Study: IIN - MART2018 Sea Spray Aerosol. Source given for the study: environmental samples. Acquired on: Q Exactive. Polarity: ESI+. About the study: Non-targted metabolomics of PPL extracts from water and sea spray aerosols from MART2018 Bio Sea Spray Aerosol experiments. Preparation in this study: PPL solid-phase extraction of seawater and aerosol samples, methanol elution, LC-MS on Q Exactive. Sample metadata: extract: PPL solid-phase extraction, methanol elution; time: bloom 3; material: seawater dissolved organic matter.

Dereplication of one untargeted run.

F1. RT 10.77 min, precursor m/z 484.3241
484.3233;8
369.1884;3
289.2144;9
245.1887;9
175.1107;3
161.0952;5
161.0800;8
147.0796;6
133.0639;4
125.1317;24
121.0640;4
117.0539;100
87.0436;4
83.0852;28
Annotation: Composition C26H46NO7+; not identified further.
Peak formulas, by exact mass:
- 484.3233: C26H46NO7+ (precursor)
- 289.2144: C19H29O2+
- 245.1887: C17H25O+
- 161.0952: C11H13O+
- 161.0800: C7H13O4+
- 147.0796: C10H11O+
- 133.0639: C9H9O+
- 125.1317: C9H17+
- 121.0640: C8H9O+
- 117.0539: C5H9O3+
- 87.0436: C4H7O2+
- 83.0852: C6H11+

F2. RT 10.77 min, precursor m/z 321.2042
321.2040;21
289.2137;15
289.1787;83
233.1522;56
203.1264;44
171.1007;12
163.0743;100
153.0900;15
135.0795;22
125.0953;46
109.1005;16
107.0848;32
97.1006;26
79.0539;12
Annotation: Ion C19H29O4+, likely [M+H]+ of C19H28O4; structure open.
Peak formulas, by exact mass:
- 321.2040: C19H29O4+ (precursor)
- 289.1787: C18H25O3+ loss of CH4O
- 233.1522: C15H21O2+ loss of C4H8O2
- 203.1264: C10H19O4+
- 171.1007: C9H15O3+
- 163.0743: C10H11O2+
- 153.0900: C9H13O2+
- 135.0795: C9H11O+
- 125.0953: C8H13O+
- 109.1005: C8H13+
- 107.0848: C8H11+
- 97.1006: C7H13+
- 79.0539: C6H7+

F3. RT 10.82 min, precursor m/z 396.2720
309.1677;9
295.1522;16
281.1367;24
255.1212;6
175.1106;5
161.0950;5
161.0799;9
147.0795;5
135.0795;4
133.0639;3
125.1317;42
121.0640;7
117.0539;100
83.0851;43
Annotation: Ion C22H38NO5+, likely [M+NH4]+ of C22H34O5; structure open.
Peak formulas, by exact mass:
- 309.1677: C17H25O5+ loss of C5H13N
- 295.1522: C16H23O5+
- 281.1367: C15H21O5+
- 255.1212: C13H19O5+
- 175.1106: C12H15O+
- 161.0950: C11H13O+
- 161.0799: C7H13O4+
- 147.0795: C10H11O+
- 125.1317: C9H17+
- 121.0640: C8H9O+
- 117.0539: C5H9O3+
- 83.0851: C6H11+

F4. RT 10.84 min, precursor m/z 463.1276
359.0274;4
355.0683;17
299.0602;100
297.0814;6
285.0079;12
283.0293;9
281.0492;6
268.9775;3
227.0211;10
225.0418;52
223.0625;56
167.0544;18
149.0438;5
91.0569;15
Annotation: Composition C23H22F3N2O3S+; not identified further.
Peak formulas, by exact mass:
- 359.0274: C17H9F2N2O3S+
- 355.0683: C19H13F2N2OS+
- 299.0602: C16H9F2N2O2+
- 297.0814: C17H11F2N2O+
- 91.0569: C4H11S+

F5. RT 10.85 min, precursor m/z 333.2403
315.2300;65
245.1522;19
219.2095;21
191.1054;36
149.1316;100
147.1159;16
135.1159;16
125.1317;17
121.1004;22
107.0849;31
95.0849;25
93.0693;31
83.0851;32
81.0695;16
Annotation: Composition C21H33O3+; not identified further.
Peak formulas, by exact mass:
- 315.2300: C21H31O2+ loss of H2O
- 245.1522: C16H21O2+ loss of C5H12O
- 219.2095: C16H27+
- 191.1054: C12H15O2+
- 149.1316: C11H17+
- 147.1159: C11H15+
- 135.1159: C10H15+
- 125.1317: C9H17+
- 121.1004: C9H13+
- 107.0849: C8H11+
- 95.0849: C7H11+
- 93.0693: C7H9+
- 83.0851: C6H11+
- 81.0695: C6H9+
Chance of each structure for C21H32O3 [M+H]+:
- Demethylincisterol A3, CC(C)C(C)C=CC(C)C1CCC2C3=CC(=O)OC3(O)CCC21C 0.32
- Fusariumin C, CCC(C)C(C)C=CC(C)C1CCC2=C(C(=O)O)C(=O)CCC21C 0.05
- not listed 0.63

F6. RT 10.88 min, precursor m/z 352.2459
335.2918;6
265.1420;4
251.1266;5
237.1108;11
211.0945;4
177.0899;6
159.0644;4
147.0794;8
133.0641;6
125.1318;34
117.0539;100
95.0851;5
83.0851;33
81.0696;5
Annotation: Ion C20H34NO4+, likely [M+NH4]+ of C20H30O4; structure open.
Peak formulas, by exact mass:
- 265.1420: C15H21O4+ loss of C5H13N
- 251.1266: C14H19O4+
- 237.1108: C13H17O4+
- 211.0945: C11H15O4+
- 177.0899: C11H13O2+
- 159.0644: C7H11O4+
- 147.0794: C10H11O+
- 133.0641: C9H9O+
- 125.1318: C9H17+
- 117.0539: C5H9O3+
- 95.0851: C7H11+
- 83.0851: C6H11+
- 81.0696: C6H9+

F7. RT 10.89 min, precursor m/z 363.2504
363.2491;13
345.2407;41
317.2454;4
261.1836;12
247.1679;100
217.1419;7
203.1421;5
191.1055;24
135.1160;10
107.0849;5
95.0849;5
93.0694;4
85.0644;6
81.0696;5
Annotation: Composition C22H35O4+; not identified further.
Peak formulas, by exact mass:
- 363.2491: C22H35O4+ (precursor)
- 345.2407: C22H33O3+ loss of H2O
- 317.2454: C21H33O2+ loss of CH2O2
- 261.1836: C17H25O2+
- 247.1679: C16H23O2+
- 217.1419: C11H21O4+
- 203.1421: C14H19O+
- 191.1055: C12H15O2+
- 135.1160: C10H15+
- 107.0849: C8H11+
- 95.0849: C7H11+
- 93.0694: C7H9+
- 85.0644: C5H9O+
- 81.0696: C6H9+

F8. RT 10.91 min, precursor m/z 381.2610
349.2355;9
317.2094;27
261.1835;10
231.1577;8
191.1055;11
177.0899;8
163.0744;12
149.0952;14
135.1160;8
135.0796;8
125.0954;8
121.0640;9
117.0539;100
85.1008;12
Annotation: Composition C22H37O5+; not identified further.
Peak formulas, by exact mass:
- 349.2355: C21H33O4+ loss of CH4O
- 317.2094: C20H29O3+ loss of C2H8O2
- 261.1835: C17H25O2+
- 231.1577: C12H23O4+
- 191.1055: C12H15O2+
- 177.0899: C11H13O2+
- 163.0744: C10H11O2+
- 149.0952: C10H13O+
- 135.1160: C10H15+
- 135.0796: C9H11O+
- 125.0954: C8H13O+
- 121.0640: C8H9O+
- 117.0539: C5H9O3+
- 85.1008: C6H13+

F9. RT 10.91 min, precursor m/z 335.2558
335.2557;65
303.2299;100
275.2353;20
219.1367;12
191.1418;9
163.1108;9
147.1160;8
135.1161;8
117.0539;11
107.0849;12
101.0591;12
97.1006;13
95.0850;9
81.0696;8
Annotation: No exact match. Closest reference: a known compound, CC1=C(CCC(C)CC(=O)O)C2(C)CCCC(C)(C)C2C(=O)C1 ([M+H]+ 321.2424), shifted by +14.0157 (+CH2). Ion C21H35O3+, neutral C21H34O3. Treat the relationship as a lead only.
Peak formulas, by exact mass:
- 335.2557: C21H35O3+ (precursor)
- 303.2299: C20H31O2+ loss of CH4O
- 275.2353: C19H31O+ loss of C2H4O2
- 191.1418: C13H19O+
- 163.1108: C11H15O+
- 147.1160: C11H15+
- 135.1161: C10H15+
- 107.0849: C8H11+
- 97.1006: C7H13+
- 95.0850: C7H11+
- 81.0696: C6H9+

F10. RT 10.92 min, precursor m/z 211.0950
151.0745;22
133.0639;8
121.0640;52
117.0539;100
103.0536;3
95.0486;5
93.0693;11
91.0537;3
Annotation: Composition C11H15O4+; not identified further. Class: Phenol ethers.
Peak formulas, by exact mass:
- 151.0745: C9H11O2+ loss of C2H4O2
- 133.0639: C9H9O+ loss of C2H6O3
- 121.0640: C8H9O+ loss of C3H6O3
- 117.0539: C5H9O3+ loss of C6H6O
- 95.0486: C6H7O+
- 93.0693: C7H9+

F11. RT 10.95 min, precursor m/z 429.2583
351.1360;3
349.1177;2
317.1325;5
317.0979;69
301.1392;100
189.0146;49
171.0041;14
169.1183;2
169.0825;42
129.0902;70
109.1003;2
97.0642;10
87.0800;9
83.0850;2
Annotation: Ion C24H38NaO5+, likely [M+Na]+ of C24H38O5; structure open. Class: Benzene and substituted derivatives.
Peak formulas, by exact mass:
- 301.1392: C16H22NaO4+
- 189.0146: C8H6NaO4+
- 169.0825: C7H14NaO3+
- 129.0902: C7H13O2+
- 97.0642: C6H9O+
- 87.0800: C5H11O+

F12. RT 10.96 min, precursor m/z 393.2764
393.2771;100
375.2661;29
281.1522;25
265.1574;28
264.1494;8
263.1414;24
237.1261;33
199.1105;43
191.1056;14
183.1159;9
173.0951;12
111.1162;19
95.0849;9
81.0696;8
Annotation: Composition C27H37O2+; not identified further.
Peak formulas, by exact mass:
- 393.2771: C27H37O2+ (precursor)
- 375.2661: C27H35O+ loss of H2O
- 281.1522: C19H21O2+
- 265.1574: C19H21O+
- 264.1494: C19H20O+•
- 263.1414: C19H19O+
- 237.1261: C17H17O+
- 199.1105: C14H15O+
- 191.1056: C12H15O2+
- 183.1159: C14H15+
- 173.0951: C12H13O+
- 111.1162: C8H15+
- 95.0849: C7H11+
- 81.0696: C6H9+

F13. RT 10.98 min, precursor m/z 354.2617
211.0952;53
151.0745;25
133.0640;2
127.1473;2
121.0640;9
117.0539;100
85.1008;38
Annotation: Composition C20H36NO4+; not identified further.
Peak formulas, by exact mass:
- 211.0952: C11H15O4+
- 151.0745: C9H11O2+
- 121.0640: C8H9O+
- 117.0539: C5H9O3+
- 85.1008: C6H13+

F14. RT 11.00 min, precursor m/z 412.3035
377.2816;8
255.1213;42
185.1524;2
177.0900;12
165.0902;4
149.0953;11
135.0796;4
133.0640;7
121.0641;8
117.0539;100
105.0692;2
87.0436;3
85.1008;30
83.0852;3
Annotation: Ion C23H42NO5+, likely [M+NH4]+ of C23H38O5; structure open.
Peak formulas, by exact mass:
- 255.1213: C13H19O5+
- 177.0900: C11H13O2+
- 149.0953: C10H13O+
- 133.0640: C9H9O+
- 121.0641: C8H9O+
- 117.0539: C5H9O3+
- 85.1008: C6H13+

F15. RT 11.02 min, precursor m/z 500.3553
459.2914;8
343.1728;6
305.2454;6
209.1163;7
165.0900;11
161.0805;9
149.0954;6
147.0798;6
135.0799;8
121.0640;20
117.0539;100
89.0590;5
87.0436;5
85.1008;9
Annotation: Composition C27H50NO7+; not identified further.
Peak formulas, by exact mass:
- 343.1728: C17H27O7+
- 305.2454: C20H33O2+
- 209.1163: C12H17O3+
- 165.0900: C10H13O2+
- 161.0805: C7H13O4+
- 149.0954: C10H13O+
- 147.0798: C10H11O+
- 135.0799: C9H11O+
- 121.0640: C8H9O+
- 117.0539: C5H9O3+
- 87.0436: C4H7O2+
- 85.1008: C6H13+

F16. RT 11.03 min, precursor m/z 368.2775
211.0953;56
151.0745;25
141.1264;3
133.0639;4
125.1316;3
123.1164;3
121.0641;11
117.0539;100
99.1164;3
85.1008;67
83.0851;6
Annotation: Composition C21H38NO4+; not identified further.
Peak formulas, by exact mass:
- 211.0953: C11H15O4+
- 151.0745: C9H11O2+
- 121.0641: C8H9O+
- 117.0539: C5H9O3+
- 85.1008: C6H13+
- 83.0851: C6H11+

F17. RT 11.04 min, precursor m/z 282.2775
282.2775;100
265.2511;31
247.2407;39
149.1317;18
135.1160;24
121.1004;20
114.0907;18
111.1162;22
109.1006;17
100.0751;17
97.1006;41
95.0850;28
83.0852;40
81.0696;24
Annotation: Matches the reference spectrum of FA 18:1 amide: C18H35NO, ion [M+H]+. Compound class: fatty acid amide.
Peak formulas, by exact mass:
- 282.2775: C18H36NO+ (precursor)
- 265.2511: C18H33O+ loss of NH3
- 247.2407: C18H31+ loss of H2O + NH3
- 149.1317: C11H17+
- 135.1160: C10H15+
- 121.1004: C9H13+
- 114.0907: C6H12NO+
- 111.1162: C8H15+
- 109.1006: C8H13+
- 100.0751: C5H10NO+
- 97.1006: C7H13+
- 95.0850: C7H11+
- 83.0852: C6H11+
- 81.0696: C6H9+

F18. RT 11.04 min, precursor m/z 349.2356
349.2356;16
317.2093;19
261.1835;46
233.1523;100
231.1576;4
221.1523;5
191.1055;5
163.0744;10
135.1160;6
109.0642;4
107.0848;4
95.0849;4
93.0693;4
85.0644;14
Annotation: Composition C21H33O4+; not identified further.
Peak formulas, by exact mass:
- 349.2356: C21H33O4+ (precursor)
- 317.2093: C20H29O3+ loss of CH4O
- 261.1835: C17H25O2+ loss of C4H8O2
- 233.1523: C15H21O2+
- 231.1576: C12H23O4+
- 221.1523: C14H21O2+
- 191.1055: C12H15O2+
- 163.0744: C10H11O2+
- 135.1160: C10H15+
- 85.0644: C5H9O+

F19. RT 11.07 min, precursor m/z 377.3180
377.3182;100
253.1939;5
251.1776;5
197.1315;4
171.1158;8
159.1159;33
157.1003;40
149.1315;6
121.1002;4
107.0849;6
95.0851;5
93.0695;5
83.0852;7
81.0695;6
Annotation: Composition C28H41+; not identified further.
Peak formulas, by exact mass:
- 377.3182: C28H41+ (precursor)
- 253.1939: C19H25+
- 251.1776: C19H23+
- 197.1315: C15H17+
- 171.1158: C13H15+
- 159.1159: C12H15+
- 157.1003: C12H13+
- 149.1315: C11H17+
- 121.1002: C9H13+
- 107.0849: C8H11+
- 95.0851: C7H11+
- 93.0695: C7H9+
- 83.0852: C6H11+
- 81.0695: C6H9+
Chance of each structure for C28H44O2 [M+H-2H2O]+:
- CC1=C(C=CC2=CCCC3(C)C2CCC3C(C)C=CC(C)C(C)C)CC(O)CC1O 0.06
- CC(C)C(C)C=CC(C)C1CCC2C3=C(CCC21C)C1(C)CCC(O)CC1(O)C=C3 (in silico) 0.05
- not listed 0.89

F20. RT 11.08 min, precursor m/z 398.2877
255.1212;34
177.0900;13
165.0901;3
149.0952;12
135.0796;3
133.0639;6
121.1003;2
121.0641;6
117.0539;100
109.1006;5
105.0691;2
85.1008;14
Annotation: Composition C22H40NO5+; not identified further.
Peak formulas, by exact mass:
- 255.1212: C13H19O5+
- 177.0900: C11H13O2+
- 149.0952: C10H13O+
- 133.0639: C9H9O+
- 121.0641: C8H9O+
- 117.0539: C5H9O3+
- 109.1006: C8H13+
- 85.1008: C6H13+

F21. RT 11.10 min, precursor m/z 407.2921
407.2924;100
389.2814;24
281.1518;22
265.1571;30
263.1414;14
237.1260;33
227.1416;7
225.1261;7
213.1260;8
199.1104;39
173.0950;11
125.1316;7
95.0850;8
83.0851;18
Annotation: Composition C28H39O2+; not identified further.
Peak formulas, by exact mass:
- 407.2924: C28H39O2+ (precursor)
- 389.2814: C28H37O+ loss of H2O
- 281.1518: C19H21O2+
- 265.1571: C19H21O+
- 263.1414: C19H19O+
- 237.1260: C17H17O+
- 227.1416: C16H19O+
- 225.1261: C16H17O+
- 213.1260: C15H17O+
- 199.1104: C14H15O+
- 173.0950: C12H13O+
- 125.1316: C9H17+
- 95.0850: C7H11+
- 83.0851: C6H11+

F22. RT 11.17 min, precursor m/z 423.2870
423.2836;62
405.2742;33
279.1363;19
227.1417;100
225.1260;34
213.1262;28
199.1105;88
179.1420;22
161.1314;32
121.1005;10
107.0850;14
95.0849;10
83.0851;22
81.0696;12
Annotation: No confident match or formula.

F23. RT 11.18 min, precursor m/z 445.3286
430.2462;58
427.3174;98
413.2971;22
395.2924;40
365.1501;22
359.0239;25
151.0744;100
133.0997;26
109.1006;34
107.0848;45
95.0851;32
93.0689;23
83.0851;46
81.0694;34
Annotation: Composition C28H45O4+; not identified further.
Peak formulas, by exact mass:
- 427.3174: C28H43O3+ loss of H2O
- 395.2924: C27H39O2+ loss of CH6O2
- 151.0744: C9H11O2+
- 133.0997: C10H13+
- 109.1006: C8H13+
- 107.0848: C8H11+
- 95.0851: C7H11+
- 93.0689: C7H9+
- 83.0851: C6H11+
- 81.0694: C6H9+

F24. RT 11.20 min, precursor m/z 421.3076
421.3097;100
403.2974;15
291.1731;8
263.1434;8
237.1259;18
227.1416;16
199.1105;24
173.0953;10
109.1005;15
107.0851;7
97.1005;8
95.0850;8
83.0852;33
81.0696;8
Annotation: Composition C29H41O2+; not identified further.
Peak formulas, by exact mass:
- 421.3097: C29H41O2+ (precursor)
- 403.2974: C29H39O+ loss of H2O
- 291.1731: C21H23O+
- 237.1259: C17H17O+
- 227.1416: C16H19O+
- 199.1105: C14H15O+
- 173.0953: C12H13O+
- 109.1005: C8H13+
- 107.0851: C8H11+
- 97.1005: C7H13+
- 95.0850: C7H11+
- 83.0852: C6H11+
- 81.0696: C6H9+

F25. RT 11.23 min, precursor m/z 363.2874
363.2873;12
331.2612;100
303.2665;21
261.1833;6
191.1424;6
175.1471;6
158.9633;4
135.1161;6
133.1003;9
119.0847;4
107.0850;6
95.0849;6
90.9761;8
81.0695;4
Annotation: Composition C23H39O3+; not identified further.
Peak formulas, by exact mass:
- 363.2873: C23H39O3+ (precursor)
- 331.2612: C22H35O2+ loss of CH4O
- 303.2665: C21H35O+ loss of C2H4O2
- 261.1833: C17H25O2+
- 191.1424: C13H19O+
- 175.1471: C13H19+
- 135.1161: C10H15+
- 133.1003: C10H13+
- 119.0847: C9H11+
- 107.0850: C8H11+
- 95.0849: C7H11+
- 81.0695: C6H9+

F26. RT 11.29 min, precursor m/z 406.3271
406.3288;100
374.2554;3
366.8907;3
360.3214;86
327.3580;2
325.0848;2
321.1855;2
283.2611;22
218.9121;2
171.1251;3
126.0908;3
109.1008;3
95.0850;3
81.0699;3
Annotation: Not annotated.

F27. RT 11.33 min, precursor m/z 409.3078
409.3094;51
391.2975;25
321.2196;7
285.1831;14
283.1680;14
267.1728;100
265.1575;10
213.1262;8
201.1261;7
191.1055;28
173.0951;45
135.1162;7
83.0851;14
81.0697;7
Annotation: Composition C28H41O2+; not identified further.
Peak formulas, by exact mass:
- 409.3094: C28H41O2+ (precursor)
- 391.2975: C28H39O+ loss of H2O
- 321.2196: C23H29O+ loss of C5H12O
- 285.1831: C19H25O2+
- 283.1680: C19H23O2+
- 267.1728: C19H23O+
- 265.1575: C19H21O+
- 213.1262: C15H17O+
- 201.1261: C14H17O+
- 191.1055: C12H15O2+
- 173.0951: C12H13O+
- 135.1162: C10H15+
- 83.0851: C6H11+
- 81.0697: C6H9+

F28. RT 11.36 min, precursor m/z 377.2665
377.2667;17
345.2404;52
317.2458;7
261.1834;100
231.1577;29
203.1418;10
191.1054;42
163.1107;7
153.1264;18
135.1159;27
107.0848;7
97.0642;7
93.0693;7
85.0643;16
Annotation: Composition C23H37O4+; not identified further.
Peak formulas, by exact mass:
- 377.2667: C23H37O4+ (precursor)
- 345.2404: C22H33O3+ loss of CH4O
- 317.2458: C21H33O2+ loss of C2H4O2
- 261.1834: C17H25O2+
- 231.1577: C12H23O4+
- 203.1418: C14H19O+
- 191.1054: C12H15O2+
- 163.1107: C11H15O+
- 153.1264: C10H17O+
- 135.1159: C10H15+
- 107.0848: C8H11+
- 97.0642: C6H9O+
- 93.0693: C7H9+
- 85.0643: C5H9O+

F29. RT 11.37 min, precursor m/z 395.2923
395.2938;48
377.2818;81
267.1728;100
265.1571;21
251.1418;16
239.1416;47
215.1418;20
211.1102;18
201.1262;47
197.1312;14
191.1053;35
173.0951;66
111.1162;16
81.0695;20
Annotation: Composition C27H39O2+; not identified further. Class: Steroids and steroid derivatives.
Peak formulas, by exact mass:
- 395.2938: C27H39O2+ (precursor)
- 377.2818: C27H37O+ loss of H2O
- 267.1728: C19H23O+
- 265.1571: C19H21O+
- 251.1418: C18H19O+
- 239.1416: C17H19O+
- 215.1418: C15H19O+
- 211.1102: C15H15O+
- 201.1262: C14H17O+
- 197.1312: C15H17+
- 191.1053: C12H15O2+
- 173.0951: C12H13O+
- 111.1162: C8H15+
- 81.0695: C6H9+

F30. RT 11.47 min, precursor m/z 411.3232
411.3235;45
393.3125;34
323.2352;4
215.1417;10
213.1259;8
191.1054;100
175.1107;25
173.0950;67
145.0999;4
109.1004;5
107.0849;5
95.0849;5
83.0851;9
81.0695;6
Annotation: Composition C28H43O2+; not identified further.
Peak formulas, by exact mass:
- 411.3235: C28H43O2+ (precursor)
- 393.3125: C28H41O+ loss of H2O
- 323.2352: C23H31O+ loss of C5H12O
- 215.1417: C15H19O+
- 213.1259: C15H17O+
- 191.1054: C12H15O2+
- 175.1107: C12H15O+
- 173.0950: C12H13O+
- 145.0999: C11H13+
- 109.1004: C8H13+
- 107.0849: C8H11+
- 95.0849: C7H11+
- 83.0851: C6H11+
- 81.0695: C6H9+

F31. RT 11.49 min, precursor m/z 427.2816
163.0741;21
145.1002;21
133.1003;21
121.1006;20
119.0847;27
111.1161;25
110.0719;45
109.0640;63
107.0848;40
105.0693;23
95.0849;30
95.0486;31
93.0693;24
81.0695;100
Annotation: Composition C27H39O4+; not identified further.
Peak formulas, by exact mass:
- 163.0741: C10H11O2+
- 145.1002: C11H13+
- 133.1003: C10H13+
- 121.1006: C9H13+
- 119.0847: C9H11+
- 111.1161: C8H15+
- 109.0640: C7H9O+
- 107.0848: C8H11+
- 105.0693: C8H9+
- 95.0849: C7H11+
- 95.0486: C6H7O+
- 93.0693: C7H9+
- 81.0695: C6H9+

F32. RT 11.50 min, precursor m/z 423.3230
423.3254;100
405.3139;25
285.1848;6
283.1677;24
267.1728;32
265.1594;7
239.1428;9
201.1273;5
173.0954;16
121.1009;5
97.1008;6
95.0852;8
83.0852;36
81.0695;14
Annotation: Composition C29H43O2+; not identified further.
Peak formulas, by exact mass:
- 423.3254: C29H43O2+ (precursor)
- 405.3139: C29H41O+ loss of H2O
- 283.1677: C19H23O2+
- 267.1728: C19H23O+
- 173.0954: C12H13O+
- 121.1009: C9H13+
- 97.1008: C7H13+
- 95.0852: C7H11+
- 83.0852: C6H11+
- 81.0695: C6H9+

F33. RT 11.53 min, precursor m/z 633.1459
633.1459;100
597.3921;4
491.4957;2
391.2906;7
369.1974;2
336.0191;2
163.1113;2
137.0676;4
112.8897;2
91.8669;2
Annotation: Unassigned.
